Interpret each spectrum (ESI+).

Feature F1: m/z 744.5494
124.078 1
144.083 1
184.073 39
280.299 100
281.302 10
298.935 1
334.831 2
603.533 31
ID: Composition C41H79NO8P+; not identified further. Likely class: Glycerophospholipids. It comes off at 3348 s.
Annotated peaks: 184.073 C5H15NO4P+; 280.299 C19H38N+; 603.533 C39H71O4+

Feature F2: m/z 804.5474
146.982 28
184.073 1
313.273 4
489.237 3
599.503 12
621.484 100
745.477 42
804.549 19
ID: Ion C44H80NNaO8P+, likely [M+Na]+ of C44H80NO8P; structure open. Likely class: Glycerophospholipids. It comes off at 3087 s.
Annotated peaks: 146.982 C2H5NaO4P+; 313.273 C19H37O3+; 599.503 C39H67O4+; 745.477 C41H71NaO8P+ loss of C3H9N; 804.549 C44H80NNaO8P+ precursor

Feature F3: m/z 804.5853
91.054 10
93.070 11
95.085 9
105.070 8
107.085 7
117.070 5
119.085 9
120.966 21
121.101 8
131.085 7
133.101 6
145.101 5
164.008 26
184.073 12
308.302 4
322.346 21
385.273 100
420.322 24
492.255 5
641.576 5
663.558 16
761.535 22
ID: Composition C47H83NO7P+; not identified further. Likely class: Glycerophospholipids. It comes off at 3582 s.
Annotated peaks: 91.054 C7H7+; 93.070 C7H9+; 95.085 C7H11+; 105.070 C8H9+; 107.085 C8H11+; 117.070 C9H9+; 119.085 C9H11+; 121.101 C9H13+; 131.085 C10H11+; 133.101 C10H13+; 145.101 C11H13+; 184.073 C5H15NO4P+; 322.346 C22H44N+; 385.273 C25H37O3+; 420.322 C22H47NO4P+; 663.558 C44H73NO3+•; 761.535 C44H76NO7P+•

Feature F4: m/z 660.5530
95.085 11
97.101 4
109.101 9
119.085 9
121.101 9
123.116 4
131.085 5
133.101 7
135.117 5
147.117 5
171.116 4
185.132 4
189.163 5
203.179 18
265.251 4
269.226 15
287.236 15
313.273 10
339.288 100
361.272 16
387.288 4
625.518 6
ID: Head-group and chain ions give diacylglycerol: DG 18:1_20:4, C41H70O5, [M+NH4]+. It comes off at 3526 s.
Annotated peaks: 95.085 C7H11+; 109.101 C8H13+; 119.085 C9H11+; 121.101 C9H13+; 123.116 C9H15+; 131.085 C10H11+; 133.101 C10H13+; 135.117 C10H15+; 147.117 C11H15+; 171.116 C13H15+; 185.132 C14H17+; 189.163 C14H21+; 203.179 C15H23+; 265.251 C18H33O+; 269.226 C20H29+; 287.236 C20H31O+; 313.273 C19H37O3+; 339.288 C21H39O3+; 361.272 C23H37O3+; 387.288 C25H39O3+; 625.518 C41H69O4+ loss of H2O + NH3

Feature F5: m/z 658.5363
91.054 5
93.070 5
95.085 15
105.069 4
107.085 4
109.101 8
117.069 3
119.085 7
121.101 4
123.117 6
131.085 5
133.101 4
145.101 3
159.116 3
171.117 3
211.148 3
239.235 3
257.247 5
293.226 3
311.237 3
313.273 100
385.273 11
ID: Ion C41H72NO5+, likely [M+NH4]+ of C41H68O5; structure open. Likely class: Glycerolipids. It comes off at 3471 s.
Annotated peaks: 91.054 C7H7+; 93.070 C7H9+; 95.085 C7H11+; 109.101 C8H13+; 119.085 C9H11+; 121.101 C9H13+; 123.117 C9H15+; 131.085 C10H11+; 133.101 C10H13+; 257.247 C16H33O2+; 313.273 C19H37O3+; 385.273 C25H37O3+

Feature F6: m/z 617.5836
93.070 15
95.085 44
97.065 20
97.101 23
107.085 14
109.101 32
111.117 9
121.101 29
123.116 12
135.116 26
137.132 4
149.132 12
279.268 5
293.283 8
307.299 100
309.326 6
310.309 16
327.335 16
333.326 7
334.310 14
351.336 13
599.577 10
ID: Formula only (level 4): C41H76O3, [M+H]+. It comes off at 3744 s.
Annotated peaks: 93.070 C7H9+; 95.085 C7H11+; 97.065 C6H9O+; 97.101 C7H13+; 107.085 C8H11+; 109.101 C8H13+; 111.117 C8H15+; 121.101 C9H13+; 123.116 C9H15+; 135.116 C10H15+; 137.132 C10H17+; 149.132 C11H17+; 279.268 C19H35O+; 293.283 C20H37O+; 307.299 C21H39O+; 599.577 C41H75O2+ loss of H2O

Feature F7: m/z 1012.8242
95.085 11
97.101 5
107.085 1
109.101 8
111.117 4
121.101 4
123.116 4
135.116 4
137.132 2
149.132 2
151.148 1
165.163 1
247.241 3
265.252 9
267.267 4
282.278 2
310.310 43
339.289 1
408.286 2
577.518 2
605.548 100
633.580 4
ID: Ion C59H115NO9P+, likely [M+H]+ of C59H114NO9P; structure open. Likely class: Glycerophospholipids. It comes off at 4025 s.
Ranked candidates for C59H114NO9P [M+H]+: CCCCCCCCC=CCCCCCCCC(=O)OC(COC(=O)CCCCCCCCCCCCCCCCC)COP(=O)(O)OCCNC(=O)CCCCCCCCCCCCCCCCC, p=0.45; CCCCCCCCC=CCCCCCCCCCCCCCCCC(=O)OC(COC(=O)CCCCCCCCC)COP(=O)(O)OCCNC(=O)CCCCCCCCCCCCCCCCC, p=0.03; none of these, p=0.52
Annotated peaks: 95.085 C7H11+; 97.101 C7H13+; 109.101 C8H13+; 111.117 C8H15+; 123.116 C9H15+; 135.116 C10H15+; 265.252 C18H33O+; 310.310 C20H40NO+; 605.548 C39H73O4+; 633.580 C41H77O4+

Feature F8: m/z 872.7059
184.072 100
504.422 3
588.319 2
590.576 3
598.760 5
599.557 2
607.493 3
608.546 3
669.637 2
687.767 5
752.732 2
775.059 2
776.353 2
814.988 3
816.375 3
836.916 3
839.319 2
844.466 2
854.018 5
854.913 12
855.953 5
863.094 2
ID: Lipid: PC 42:1 (C50H98NO8P, [M+H]+). It comes off at 3981 s.
Annotated peaks: 184.072 C5H15NO4P+

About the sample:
Organism: Mus musculus
MS platform: LTQ Orbitrap Velos
Study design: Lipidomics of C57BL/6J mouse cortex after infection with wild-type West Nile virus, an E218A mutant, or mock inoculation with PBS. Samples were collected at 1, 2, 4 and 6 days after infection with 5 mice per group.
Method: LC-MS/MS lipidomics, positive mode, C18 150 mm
Treatment: West Nile virus E218A mutant
Material: brain cortex
Extract: MPLEx chloroform/methanol, lipid phase
Strain: C57BL/6J
Time: 6 days
Data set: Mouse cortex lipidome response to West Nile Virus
Keywords: omics, lipidomics, WNV
MassIVE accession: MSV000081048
